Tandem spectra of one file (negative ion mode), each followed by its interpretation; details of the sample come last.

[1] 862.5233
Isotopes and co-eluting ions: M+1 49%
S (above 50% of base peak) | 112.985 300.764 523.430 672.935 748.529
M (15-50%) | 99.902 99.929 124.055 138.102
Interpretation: The ion is C41H73N7NaO11-. Another ion of the same compound would help confirm this. Elutes at 132 s. Collision energy 35.
Peak formulas, by exact mass: 138.102 C7H12N3-; 112.985 C2H2NaO4-

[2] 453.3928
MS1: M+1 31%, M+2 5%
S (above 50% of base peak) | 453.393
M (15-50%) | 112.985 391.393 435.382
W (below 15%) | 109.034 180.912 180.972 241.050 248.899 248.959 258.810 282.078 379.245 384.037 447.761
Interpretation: Ion C28H53O4-, likely [M-H]- of C28H54O4; structure open. Class: Fatty Acyls. Elutes at 185 s. Collision energy 35.
Peak formulas, by exact mass: 453.393 C28H53O4- precursor; 435.382 C28H51O3- (H2O lost); 391.393 C27H51O- (CH2O3 lost)

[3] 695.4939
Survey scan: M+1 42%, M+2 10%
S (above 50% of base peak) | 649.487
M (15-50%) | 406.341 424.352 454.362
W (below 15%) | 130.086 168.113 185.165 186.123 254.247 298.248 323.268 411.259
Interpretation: The ion is C37H67N4O8-. Elutes at 201 s. Collision energy 35.
Peak formulas, by exact mass: 649.487 C36H65N4O6- (CH2O2 lost); 454.362 C25H48N3O4-; 424.352 C24H46N3O3-; 411.259 C20H35N4O5-; 406.341 C24H44N3O2-; 186.123 C8H16N3O2-; 168.113 C8H14N3O-; 130.086 C6H12NO2-

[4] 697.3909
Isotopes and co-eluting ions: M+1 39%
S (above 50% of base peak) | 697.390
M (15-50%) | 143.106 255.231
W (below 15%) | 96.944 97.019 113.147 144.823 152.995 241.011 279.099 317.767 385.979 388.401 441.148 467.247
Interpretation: Lipid: PI 8:0_16:0 (C33H63O13P, [M-H]-). Elutes at 158 s. Collision energy 35.
Peak formulas, by exact mass: 697.390 C33H62O13P- precursor; 441.148 C17H30O11P-; 279.099 C11H20O6P-; 255.231 C16H31O2-; 241.011 C6H10O8P-; 152.995 C3H6O5P-; 143.106 C8H15O2-

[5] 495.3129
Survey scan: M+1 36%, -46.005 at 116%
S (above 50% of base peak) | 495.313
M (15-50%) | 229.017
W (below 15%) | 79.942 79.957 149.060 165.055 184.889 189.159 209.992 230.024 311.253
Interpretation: The ion is C28H47O5S-. Class: Prenol lipids. Elutes at 164 s. Collision energy 35.
Peak formulas, by exact mass: 495.313 C28H47O5S- precursor; 229.017 C9H9O5S-; 165.055 C9H9O3-

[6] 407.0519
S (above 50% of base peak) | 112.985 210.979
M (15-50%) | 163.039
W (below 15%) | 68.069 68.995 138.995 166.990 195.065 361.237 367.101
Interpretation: Ion C19H16ClO8-, likely [M-H]- of C19H17ClO8; structure open. Class: Depsides and depsidones. Elutes at 101 s. Collision energy 35.
Peak formulas, by exact mass: 210.979 C9H4ClO4- (C10H12O4 lost); 195.065 C10H11O4-; 166.990 C8H4ClO2-; 163.039 C9H7O3-; 138.995 C7H4ClO-
Structure candidates for C19H17ClO8 [M-H]-, most likely first: Chloroatranorin, COC(=O)c1c(C)cc(OC(=O)c2c(C)c(Cl)c(O)c(C=O)c2O)c(C)c1O (30%); none of these (70%)

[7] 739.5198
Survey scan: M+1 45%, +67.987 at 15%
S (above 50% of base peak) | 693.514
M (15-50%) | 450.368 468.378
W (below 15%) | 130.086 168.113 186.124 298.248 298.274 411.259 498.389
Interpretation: The ion is C39H71N4O9-. Elutes at 131 s. Collision energy 35.
Peak formulas, by exact mass: 693.514 C38H69N4O7- (CH2O2 lost); 450.368 C26H48N3O3-; 168.113 C8H14N3O-; 130.086 C6H12NO2-

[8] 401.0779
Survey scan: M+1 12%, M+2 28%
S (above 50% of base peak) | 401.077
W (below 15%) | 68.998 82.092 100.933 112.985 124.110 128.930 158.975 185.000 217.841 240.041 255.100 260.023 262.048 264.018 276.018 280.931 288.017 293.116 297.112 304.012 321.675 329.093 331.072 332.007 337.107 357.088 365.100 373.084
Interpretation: Ion C21H18ClO6-, likely [M-H]- of C21H19ClO6; structure open. Elutes at 101 s. Collision energy 35.
Peak formulas, by exact mass: 401.077 C21H18ClO6- precursor; 373.084 C20H18ClO5- (CO lost); 365.100 C21H17O6- (HCl lost); 357.088 C20H18ClO4- (CO2 lost); 337.107 C20H17O5- (CHClO lost); 331.072 C18H16ClO4- (C3H2O2 lost); 329.093 C19H18ClO3- (C2O3 lost); 297.112 C18H17O4- (C3HClO2 lost); 293.116 C19H17O3- (C2HClO3 lost); 255.100 C16H15O3- (C5H3ClO3 lost); 185.000 C8H6ClO3-; 68.998 C3HO2-

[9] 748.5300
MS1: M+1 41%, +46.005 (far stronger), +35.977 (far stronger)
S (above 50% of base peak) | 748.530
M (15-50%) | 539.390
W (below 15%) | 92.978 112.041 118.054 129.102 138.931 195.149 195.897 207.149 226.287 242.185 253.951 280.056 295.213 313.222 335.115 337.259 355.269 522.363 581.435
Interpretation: Ion C39H70N7O7-, likely [M-H]- of C39H71N7O7; structure open. Another ion of the same compound would help confirm this. Elutes at 128 s. Collision energy 35.
Peak formulas, by exact mass: 748.530 C39H70N7O7- precursor; 207.149 C12H19N2O-; 195.149 C11H19N2O-; 129.102 C6H13N2O-; 112.041 C5H6NO2-

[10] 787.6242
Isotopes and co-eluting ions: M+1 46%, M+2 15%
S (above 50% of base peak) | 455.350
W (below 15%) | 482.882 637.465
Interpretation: Not annotated. Elutes at 169 s. Collision energy 35.

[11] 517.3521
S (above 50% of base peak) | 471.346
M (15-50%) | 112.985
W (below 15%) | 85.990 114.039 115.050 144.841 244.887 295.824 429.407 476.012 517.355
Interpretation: The ion is C31H49O6-. Class: Prenol lipids. Elutes at 141 s. Collision energy 35.
Peak formulas, by exact mass: 517.355 C31H49O6- precursor; 471.346 C30H47O4- (CH2O2 lost)

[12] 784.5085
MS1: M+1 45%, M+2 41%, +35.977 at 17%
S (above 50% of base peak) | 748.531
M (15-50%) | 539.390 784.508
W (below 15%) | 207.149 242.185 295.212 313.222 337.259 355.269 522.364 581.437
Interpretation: Ion C39H71ClN7O7-, likely [M+Cl]- of C39H71N7O7; structure open. Elutes at 127 s. Collision energy 35.
Peak formulas, by exact mass: 784.508 C39H71ClN7O7- precursor; 748.531 C39H70N7O7- (HCl lost)

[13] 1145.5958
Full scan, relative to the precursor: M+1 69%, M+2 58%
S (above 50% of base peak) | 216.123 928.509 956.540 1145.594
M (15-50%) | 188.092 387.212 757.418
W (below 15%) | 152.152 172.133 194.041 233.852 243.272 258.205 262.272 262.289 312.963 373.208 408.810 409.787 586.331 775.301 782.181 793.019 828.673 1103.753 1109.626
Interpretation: Ion C54H90ClN6O18-, likely [M+Cl]- of C54H90N6O18; structure open. Elutes at 197 s. Collision energy 35.
Peak formulas, by exact mass: 1145.594 C54H90ClN6O18- precursor; 1109.626 C54H89N6O18- (HCl lost); 194.041 C4H8N3O6-; 172.133 C9H18NO2-
Structure candidates for C54H90N6O18 [M+Cl]-, most likely first: valinomycin, CC1OC(=O)C(C(C)C)N=C(O)C(C(C)C)OC(=O)C(C(C)C)N=C(O)C(C)OC(=O)C(C(C)C)N=C(O)C(C(C)C)OC(=O)C(C(C)C)N=C(O)C(C)OC(=O)C(C(C)C)N=C(O)C(C(C)C)OC(=O)C(C(C)C)N=C1O (34%); CC1NC(=O)C(C(C)C)OC(=O)C(C(C)C)NC(=O)C(C(C)C)OC(=O)C(C)NC(=O)C(C(C)C)OC(=O)C(C(C)C)NC(=O)C(C(C)C)OC(=O)C(C)NC(=O)C(C(C)C)OC(=O)C(C(C)C)NC(=O)C(C(C)C)OC1=O (in silico) (9%); CC1OC(=O)C(C(C)C)NC(=O)C(C(C)C)NC(=O)C(C(C)C)OC(=O)C(C)OC(=O)C(C(C)C)NC(=O)C(C(C)C)OC(=O)C(C(C)C)NC(=O)C(C)OC(=O)C(C(C)C)NC(=O)C(C(C)C)OC(=O)C(C(C)C)NC1=O (8%); none of these (49%)

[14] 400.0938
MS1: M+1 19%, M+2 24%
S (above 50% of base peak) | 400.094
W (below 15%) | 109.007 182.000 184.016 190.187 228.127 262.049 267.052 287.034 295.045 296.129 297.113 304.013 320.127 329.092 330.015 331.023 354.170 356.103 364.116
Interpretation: Ion C21H19ClNO5-, likely [M-H]- of C21H20ClNO5; structure open. Elutes at 114 s. Collision energy 35.
Peak formulas, by exact mass: 400.094 C21H19ClNO5- precursor; 364.116 C21H18NO5- (HCl lost); 356.103 C20H19ClNO3- (CO2 lost); 330.015 C16H9ClNO5- (C5H10 lost); 329.092 C19H18ClO3- (C2HNO2 lost); 320.127 C20H18NO3- (CHClO2 lost); 297.113 C18H17O4- (C3H2ClNO lost); 296.129 C18H18NO3- (C3HClO2 lost); 184.016 C8H7ClNO2-; 182.000 C8H5ClNO2-; 109.007 C3H6ClO2-

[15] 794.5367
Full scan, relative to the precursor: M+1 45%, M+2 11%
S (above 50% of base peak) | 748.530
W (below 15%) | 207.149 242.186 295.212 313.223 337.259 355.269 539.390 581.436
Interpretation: The ion is C40H72N7O9-. Class: Carboxylic acids and derivatives. Elutes at 126 s. Collision energy 35.
Peak formulas, by exact mass: 748.530 C39H70N7O7- (CH2O2 lost)

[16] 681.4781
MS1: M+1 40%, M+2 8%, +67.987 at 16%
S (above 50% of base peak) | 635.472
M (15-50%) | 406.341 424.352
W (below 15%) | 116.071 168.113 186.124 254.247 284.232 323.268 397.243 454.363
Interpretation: The ion is C36H65N4O8-. Elutes at 190 s. Collision energy 35.
Peak formulas, by exact mass: 635.472 C35H63N4O6- (CH2O2 lost); 454.363 C25H48N3O4-; 424.352 C24H46N3O3-; 406.341 C24H44N3O2-; 397.243 C19H33N4O5-; 116.071 C5H10NO2-

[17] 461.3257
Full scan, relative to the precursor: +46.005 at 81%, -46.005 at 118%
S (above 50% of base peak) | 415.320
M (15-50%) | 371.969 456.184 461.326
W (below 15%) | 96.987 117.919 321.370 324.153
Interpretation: The ion is C28H45O5-. Elutes at 148 s. Collision energy 35.
Peak formulas, by exact mass: 461.326 C28H45O5- precursor; 415.320 C27H43O3- (CH2O2 lost)

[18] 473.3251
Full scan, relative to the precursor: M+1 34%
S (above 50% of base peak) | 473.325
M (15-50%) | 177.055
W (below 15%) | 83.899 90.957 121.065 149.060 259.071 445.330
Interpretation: Ion C29H45O5-, likely [M-H]- of C29H46O5; structure open. Class: Prenol lipids. Elutes at 189 s. Collision energy 35.
Peak formulas, by exact mass: 473.325 C29H45O5- precursor; 445.330 C28H45O4- (CO lost); 177.055 C10H9O3-; 149.060 C9H9O2-; 121.065 C8H9O-
Structure candidates for C29H46O5 [M-H]-, most likely first: Cc1c(C)c2c(c(C=O)c1O)CCC(C)(CCCC(C)CCCC(C)CCCC(C)C(=O)O)O2 (in silico) (16%); Cc1c(O)c(C=O)c(C)c2c1CCC(C)(CCCC(C)CCCC(C)CCCC(C)C(=O)O)O2 (in silico) (4%); none of these (80%)

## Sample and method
Source: Homo sapiens
Instrument: Obitrap ID-X Tribrid
This injection: method: HILIC, negative ESI, metabolomics; decomposition stage: Skeletonised; material: tibial bone; clinical group: deceased body donor; time: 219 days post-mortem
Study: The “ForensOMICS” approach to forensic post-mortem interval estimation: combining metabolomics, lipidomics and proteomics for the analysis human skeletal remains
